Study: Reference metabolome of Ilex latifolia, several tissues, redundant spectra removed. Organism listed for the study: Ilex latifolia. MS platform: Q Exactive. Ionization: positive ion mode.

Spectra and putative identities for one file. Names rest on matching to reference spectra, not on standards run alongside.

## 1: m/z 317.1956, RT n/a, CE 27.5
163.0600(10) (C6H11O5+); 145.0497(12) (C6H9O4+); 137.1325(34) (C10H17+); 127.0390(14) (C6H7O3+); 97.0288(9) (C5H5O2+); 95.0860(16) (C7H11+); 85.0290(61) (C4H5O2+); 81.0705(100) (C6H9+); 79.0548(11) (C6H7+); 69.0343(11) (C4H5O+)
Likely formula C16H28O6 ([M+H]+, ion C16H29O6+).

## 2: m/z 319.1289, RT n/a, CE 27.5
319.1287(30) (C16H19N2O5+ precursor); 301.1182(100) (C16H17N2O4+); 283.1076(8) (C16H15N2O3+); 273.1234(9) (C15H17N2O3+); 272.1154(16) (C15H16N2O3+•); 270.0999(20) (C15H14N2O3+•); 255.1129(8) (C15H15N2O2+); 228.1018(6) (C14H14NO2+); 227.1179(13) (C14H15N2O+); 226.1099(11) (C14H14N2O+•)
Likely formula C16H18N2O5 ([M+H]+, ion C16H19N2O5+).

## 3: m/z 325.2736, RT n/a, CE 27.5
307.2633(100) (C20H35O2+); 123.1171(41) (C9H15+); 121.1013(28) (C9H13+); 109.1015(60) (C8H13+); 107.0859(34) (C8H11+); 95.0861(89) (C7H11+); 93.0705(35) (C7H9+); 81.0706(90) (C6H9+); 69.0707(37) (C5H9+); 67.0551(32) (C5H7+)
Ion formula C20H37O3+; adduct and structure open.

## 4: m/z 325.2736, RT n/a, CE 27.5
289.2525(33) (C20H33O+); 121.1015(33) (C9H13+); 109.1015(54) (C8H13+); 107.0859(42) (C8H11+); 95.0860(100) (C7H11+); 93.0704(43) (C7H9+); 81.0706(99) (C6H9+); 79.0549(31) (C6H7+); 69.0707(43) (C5H9+); 67.0550(37) (C5H7+)
Ion formula C20H37O3+; adduct and structure open.

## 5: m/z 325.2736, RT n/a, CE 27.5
121.1014(29) (C9H13+); 109.1016(55) (C8H13+); 107.0859(42) (C8H11+); 105.0703(30) (C8H9+); 95.0861(98) (C7H11+); 93.0704(53) (C7H9+); 81.0706(100) (C6H9+); 79.0549(32) (C6H7+); 69.0707(53) (C5H9+); 67.0551(42) (C5H7+)
Ion formula C20H37O3+; adduct and structure open.

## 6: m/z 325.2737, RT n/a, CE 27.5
307.2638(33) (C20H35O2+); 289.2531(28) (C20H33O+); 121.1016(30) (C9H13+); 109.1015(53) (C8H13+); 107.0859(37) (C8H11+); 95.0861(87) (C7H11+); 93.0705(52) (C7H9+); 81.0706(89) (C6H9+); 69.0707(100) (C5H9+); 67.0550(43) (C5H7+)
Ion formula C20H37O3+; adduct and structure open.

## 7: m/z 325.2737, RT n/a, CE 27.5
121.1014(30) (C9H13+); 109.1015(48) (C8H13+); 107.0860(33) (C8H11+); 105.0704(28) (C8H9+); 95.0861(100) (C7H11+); 93.0704(44) (C7H9+); 81.0706(92) (C6H9+); 79.0550(27) (C6H7+); 69.0707(35) (C5H9+); 67.0551(37) (C5H7+)
Ion formula C20H37O3+; adduct and structure open.

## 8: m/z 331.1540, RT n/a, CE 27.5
287.1277(49) (C17H19O4+); 285.1125(24) (C17H17O4+); 255.1017(38) (C16H15O3+); 227.1067(33) (C15H15O2+); 195.0804(30) (C14H11O+); 189.0910(38) (C12H13O2+); 163.0754(23) (C10H11O2+); 151.0754(100) (C9H11O2+); 137.0598(93) (C8H9O2+); 91.0548(35) (C7H7+)
Ion formula C19H23O5+; adduct and structure open.

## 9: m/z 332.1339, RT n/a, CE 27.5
170.1174(5) (C9H16NO2+); 170.0796(6); 153.0547(54) (C8H9O3+); 135.0442(23) (C8H7O2+); 107.0496(100) (C7H7O+); 98.9848(12); 97.0291(4) (C5H5O2+); 85.0291(13) (C4H5O2+)
Likely formula C14H18O8 ([M+NH4]+, ion C14H22NO8+). Class: Organooxygen compounds.

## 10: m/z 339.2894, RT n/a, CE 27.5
339.2888(25) (C21H39O3+ precursor); 321.2789(100) (C21H37O2+); 283.1691(57); 147.1169(36) (C11H15+); 121.1014(30) (C9H13+); 95.0861(38) (C7H11+); 81.0706(46) (C6H9+); 71.0863(64) (C5H11+); 69.0707(31) (C5H9+); 57.0707(63) (C4H9+)
Ion formula C21H39O3+; adduct and structure open.

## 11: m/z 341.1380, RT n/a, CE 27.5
341.1390(26) (C20H21O5+ precursor); 323.1280(29) (C20H19O4+); 291.1014(60) (C19H15O3+); 271.0965(44) (C16H15O4+); 263.1066(18) (C18H15O2+); 248.0836(25) (C17H12O2+•); 211.0751(19) (C14H11O2+); 187.0753(37) (C12H11O2+); 175.0754(17) (C11H11O2+); 137.0597(100) (C8H9O2+)
Ion formula C20H21O5+; adduct and structure open.

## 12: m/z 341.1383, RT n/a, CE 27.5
341.1395(28) (C20H21O5+ precursor); 323.1277(37) (C20H19O4+); 291.1017(60) (C19H15O3+); 271.0966(42) (C16H15O4+); 270.0886(25) (C16H14O4+•); 263.1071(19) (C18H15O2+); 248.0834(24) (C17H12O2+•); 227.0702(19) (C14H11O3+); 187.0754(36) (C12H11O2+); 137.0598(100) (C8H9O2+)
Ion formula C20H21O5+; adduct and structure open.

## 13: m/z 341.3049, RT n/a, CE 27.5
111.1172(33) (C8H15+); 109.1015(32) (C8H13+); 97.1017(51) (C7H13+); 95.0860(59) (C7H11+); 83.0862(82) (C6H11+); 81.0706(65) (C6H9+); 71.0864(36) (C5H11+); 69.0707(100) (C5H9+); 57.0708(58) (C4H9+); 55.0551(57) (C4H7+)
Ion formula C21H41O3+; adduct and structure open.

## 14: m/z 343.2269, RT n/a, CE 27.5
343.2269(100) (C22H31O3+ precursor); 163.1119(55) (C11H15O+); 151.0754(37) (C9H11O2+); 145.1012(80) (C11H13+); 107.0859(56) (C8H11+); 105.0704(72) (C8H9+); 95.0860(85) (C7H11+); 95.0498(44) (C6H7O+); 93.0705(62) (C7H9+); 81.0706(47) (C6H9+)
Ion formula C22H31O3+; adduct and structure open.

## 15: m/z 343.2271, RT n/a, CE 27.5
343.2269(78) (C22H31O3+ precursor); 163.1119(67) (C11H15O+); 151.0755(49) (C9H11O2+); 145.1013(100) (C11H13+); 107.0859(59) (C8H11+); 105.0704(85) (C8H9+); 95.0861(88) (C7H11+); 95.0497(52) (C6H7O+); 93.0705(77) (C7H9+); 81.0706(39) (C6H9+)
Ion formula C22H31O3+; adduct and structure open.

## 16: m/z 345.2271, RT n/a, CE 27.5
189.1121(100) (C9H17O4+); 139.1114(15) (C9H15O+); 125.0962(50) (C8H13O+); 107.0860(18) (C8H11+); 97.1016(57) (C7H13+); 93.0703(15) (C7H9+); 83.0863(23) (C6H11+); 81.0706(17) (C6H9+); 69.0707(18) (C5H9+); 55.0551(41) (C4H7+)
Likely formula C18H32O6 ([M+H]+, ion C18H33O6+).
Candidates for C18H32O6 [M+H]+, with the chance of each: O=C(O)CCCCCCCCOC(=O)CCCCCCCC(=O)O (in silico): 10%; CCCCCCC(CC(=O)O)OC(=O)CCCCCCCC(=O)O (in silico): 3%; not listed: 87%

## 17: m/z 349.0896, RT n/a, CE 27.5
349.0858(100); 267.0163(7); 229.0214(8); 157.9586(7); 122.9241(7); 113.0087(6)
Unassigned.

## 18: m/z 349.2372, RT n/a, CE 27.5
275.2007(65) (C18H27O2+); 133.1013(63) (C10H13+); 119.0859(55) (C9H11+); 105.0703(100) (C8H9+); 93.0704(67) (C7H9+); 91.0548(66) (C7H7+); 81.0706(95) (C6H9+); 79.0549(70) (C6H7+); 69.0707(63) (C5H9+); 67.0551(76) (C5H7+)
Ion formula C21H33O4+; adduct and structure open.
Candidates for C21H34O5 [M+H-H2O]+, with the chance of each: CCC=CCC1C(=O)C=CC1CCCCCCCC(=O)OCC(O)CO: 38%; not listed: 62%

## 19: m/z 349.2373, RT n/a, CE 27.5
349.2365(42) (C21H33O4+ precursor); 149.0961(52) (C10H13O+); 107.0859(65) (C8H11+); 105.0703(42) (C8H9+); 93.0704(62) (C7H9+); 91.0548(42) (C7H7+); 81.0706(47) (C6H9+); 79.0549(100) (C6H7+); 67.0550(54) (C5H7+); 55.0551(48) (C4H7+)
Ion formula C21H33O4+; adduct and structure open.
Candidates for C21H34O5 [M+H-H2O]+, with the chance of each: CCC=CCC1C(=O)C=CC1CCCCCCCC(=O)OCC(O)CO: 38%; not listed: 62%

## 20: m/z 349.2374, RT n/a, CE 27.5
349.2361(30) (C21H33O4+ precursor); 275.2006(100) (C18H27O2+); 131.0857(21) (C10H11+); 105.0703(30) (C8H9+); 95.0862(23) (C7H11+); 93.0705(34) (C7H9+); 91.0549(25) (C7H7+); 81.0706(37) (C6H9+); 79.0549(31) (C6H7+); 67.0551(29) (C5H7+)
Ion formula C21H33O4+; adduct and structure open.
Candidates for C21H34O5 [M+H-H2O]+, with the chance of each: CCC=CCC1C(=O)C=CC1CCCCCCCC(=O)OCC(O)CO: 38%; not listed: 62%

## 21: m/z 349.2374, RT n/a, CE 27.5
349.2370(33) (C21H33O4+ precursor); 275.2007(100) (C18H27O2+); 133.1014(20) (C10H13+); 105.0703(30) (C8H9+); 95.0862(21) (C7H11+); 93.0705(31) (C7H9+); 91.0548(26) (C7H7+); 81.0706(34) (C6H9+); 79.0550(28) (C6H7+); 67.0551(31) (C5H7+)
Ion formula C21H33O4+; adduct and structure open.
Candidates for C21H34O5 [M+H-H2O]+, with the chance of each: CCC=CCC1C(=O)C=CC1CCCCCCCC(=O)OCC(O)CO: 38%; not listed: 62%

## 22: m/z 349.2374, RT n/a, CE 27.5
349.2378(39) (C21H33O4+ precursor); 275.2006(100) (C18H27O2+); 107.0860(33) (C8H11+); 105.0703(43) (C8H9+); 95.0861(36) (C7H11+); 93.0705(46) (C7H9+); 91.0548(41) (C7H7+); 81.0706(56) (C6H9+); 79.0549(33) (C6H7+); 67.0551(43) (C5H7+)
Ion formula C21H33O4+; adduct and structure open.
Candidates for C21H34O5 [M+H-H2O]+, with the chance of each: CCC=CCC1C(=O)C=CC1CCCCCCCC(=O)OCC(O)CO: 38%; not listed: 62%

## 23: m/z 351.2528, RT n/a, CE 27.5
333.2424(44) (C21H33O3+); 151.1118(100) (C10H15O+); 133.1013(50) (C10H13+); 121.1014(40) (C9H13+); 109.1016(67) (C8H13+); 107.0860(54) (C8H11+); 105.0703(45) (C8H9+); 95.0861(51) (C7H11+); 93.0704(41) (C7H9+); 81.0706(96) (C6H9+)
Ion formula C21H35O4+; adduct and structure open.

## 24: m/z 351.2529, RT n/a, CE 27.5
179.1431(100) (C12H19O+); 135.1169(48) (C10H15+); 107.0860(45) (C8H11+); 99.0809(46) (C6H11O+); 95.0860(52) (C7H11+); 93.0704(69) (C7H9+); 81.0706(66) (C6H9+); 79.0549(64) (C6H7+); 71.0863(54) (C5H11+); 67.0550(68) (C5H7+)
Ion formula C21H35O4+; adduct and structure open.

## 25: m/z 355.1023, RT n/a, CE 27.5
163.0391(100) (C9H7O3+); 145.0286(13) (C9H5O2+); 135.0442(18) (C8H7O2+); 117.0338(10) (C8H5O+); 89.0392(8) (C7H5+)
[M+H]+ of Chlorogenic Acid (C16H18O9); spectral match. O=C(C=Cc1ccc(O)c(O)c1)OC1CC(O)(C(=O)O)CC(O)C1O Could also be Cryptochlorogenic acid (O=C(C=Cc1ccc(O)c(O)c1)OC1C(O)CC(O)(C(=O)O)CC1O). Belongs to Organic oxygen compounds / Organooxygen compounds.

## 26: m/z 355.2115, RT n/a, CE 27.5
137.0961(100) (C9H13O+); 109.1015(55) (C8H13+); 107.0859(34) (C8H11+); 95.0861(53) (C7H11+); 95.0496(54) (C6H7O+); 93.0706(33) (C7H9+); 83.0498(58) (C5H7O+); 81.0706(37) (C6H9+); 69.0343(35) (C4H5O+); 67.0551(36) (C5H7+)
Ion formula C19H31O6+; adduct and structure open.

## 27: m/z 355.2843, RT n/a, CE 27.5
319.2633(44) (C21H35O2+); 163.0393(36); 137.1326(37) (C10H17+); 123.1171(35) (C9H15+); 121.1014(32) (C9H13+); 109.1015(65) (C8H13+); 95.0861(89) (C7H11+); 93.0704(32) (C7H9+); 81.0706(100) (C6H9+); 69.0707(40) (C5H9+)
Ion formula C21H39O4+; adduct and structure open.

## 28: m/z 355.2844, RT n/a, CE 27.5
319.2629(44) (C21H35O2+); 121.1014(35) (C9H13+); 109.1015(77) (C8H13+); 107.0860(43) (C8H11+); 98.9758(28); 95.0861(90) (C7H11+); 93.0704(41) (C7H9+); 81.0706(100) (C6H9+); 69.0707(40) (C5H9+); 67.0551(41) (C5H7+)
Ion formula C21H39O4+; adduct and structure open.
Candidates for C21H40O5 [M+H-H2O]+, with the chance of each: 11-hydroxyhenicosanedioic acid, O=C(O)CCCCCCCCCC(O)CCCCCCCCCC(=O)O: 11%; not listed: 89%

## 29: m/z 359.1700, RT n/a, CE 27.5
359.1672(36) (C17H27O8+ precursor); 197.1174(100) (C11H17O3+); 179.1068(22) (C11H15O2+); 133.1013(25) (C10H13+); 109.1015(11) (C8H13+); 107.0859(58) (C8H11+); 105.0703(9) (C8H9+); 97.0290(13) (C5H5O2+); 85.0291(33) (C4H5O2+); 69.0343(11) (C4H5O+)
Likely formula C17H26O8 ([M+H]+, ion C17H27O8+).
Candidates for C17H26O8 [M+H]+, with the chance of each: CC1(C)CC(OC2OC(CO)C(O)C(O)C2O)CC2(C)OC(=O)C=C12: 38%; not listed: 62%

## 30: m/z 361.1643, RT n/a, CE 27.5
285.1126(22) (C17H17O4+); 189.0913(52) (C12H13O2+); 181.0860(72) (C10H13O3+); 167.0705(100) (C9H11O3+); 161.0598(34) (C10H9O2+); 121.0651(21) (C8H9O+); 107.0496(51) (C7H7O+); 98.9759(31); 91.0548(30) (C7H7+); 79.0550(26) (C6H7+)
Ion formula C20H25O6+; adduct and structure open.

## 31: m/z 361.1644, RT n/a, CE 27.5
361.1639(93) (C20H25O6+ precursor); 207.1014(83) (C12H15O3+); 193.0862(55) (C11H13O3+); 192.0780(66) (C11H12O3+•); 181.0859(49) (C10H13O3+); 178.0628(62) (C10H10O3+•); 167.0702(100) (C9H11O3+); 161.0597(75) (C10H9O2+); 133.0646(48) (C9H9O+); 105.0702(77) (C8H9+)
Ion formula C20H25O6+; adduct and structure open.

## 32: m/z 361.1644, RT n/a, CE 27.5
285.1120(38) (C17H17O4+); 189.0911(87) (C12H13O2+); 181.0858(100) (C10H13O3+); 167.0704(67) (C9H11O3+); 163.0754(52) (C10H11O2+); 161.0599(61) (C10H9O2+); 151.0755(33) (C9H11O2+); 137.0598(49) (C8H9O2+); 107.0496(60) (C7H7O+); 91.0548(39) (C7H7+)
Ion formula C20H25O6+; adduct and structure open.

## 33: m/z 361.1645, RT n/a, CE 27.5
285.1121(41) (C17H17O4+); 189.0911(87) (C12H13O2+); 181.0860(100) (C10H13O3+); 167.0706(75) (C9H11O3+); 161.0600(46) (C10H9O2+); 137.0599(24) (C8H9O2+); 129.0700(31) (C10H9+); 121.0651(28) (C8H9O+); 107.0496(36) (C7H7O+); 91.0548(33) (C7H7+)
Ion formula C20H25O6+; adduct and structure open.

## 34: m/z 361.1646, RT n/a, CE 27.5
285.1123(34) (C17H17O4+); 189.0911(77) (C12H13O2+); 181.0859(100) (C10H13O3+); 167.0705(64) (C9H11O3+); 163.0754(48) (C10H11O2+); 161.0597(39) (C10H9O2+); 137.0597(24) (C8H9O2+); 129.0702(24) (C10H9+); 107.0496(54) (C7H7O+); 91.0548(33) (C7H7+)
Ion formula C20H25O6+; adduct and structure open.

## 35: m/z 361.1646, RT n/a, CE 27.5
317.1388(24) (C18H21O5+); 285.1122(39) (C17H17O4+); 189.0910(81) (C12H13O2+); 181.0860(100) (C10H13O3+); 167.0706(71) (C9H11O3+); 161.0599(45) (C10H9O2+); 157.0649(25) (C11H9O+); 129.0702(30) (C10H9+); 107.0496(36) (C7H7O+); 91.0548(28) (C7H7+)
Ion formula C20H25O6+; adduct and structure open.

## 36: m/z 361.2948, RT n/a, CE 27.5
189.0909(34); 171.1379(51) (C10H19O2+); 109.1015(65) (C8H13+); 107.0860(46) (C8H11+); 105.0703(36) (C8H9+); 95.0861(76) (C7H11+); 93.0705(69) (C7H9+); 81.0706(100) (C6H9+); 69.0707(52) (C5H9+); 67.0551(43) (C5H7+)
Likely formula C20H40O5 ([M+H]+, ion C20H41O5+).

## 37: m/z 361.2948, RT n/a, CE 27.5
189.0909(34); 171.1379(51) (C10H19O2+); 109.1015(65) (C8H13+); 107.0860(46) (C8H11+); 105.0703(36) (C8H9+); 95.0861(76) (C7H11+); 93.0705(69) (C7H9+); 81.0706(100) (C6H9+); 69.0707(52) (C5H9+); 67.0551(43) (C5H7+)
Likely formula C20H40O5 ([M+H]+, ion C20H41O5+).

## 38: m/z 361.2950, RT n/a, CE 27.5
167.0706(58); 109.1016(53) (C8H13+); 107.0859(46) (C8H11+); 105.0704(57) (C8H9+); 95.0861(100) (C7H11+); 93.0705(73) (C7H9+); 91.0548(55) (C7H7+); 81.0706(97) (C6H9+); 79.0549(45) (C6H7+); 69.0708(59) (C5H9+)
Likely formula C20H40O5 ([M+H]+, ion C20H41O5+).
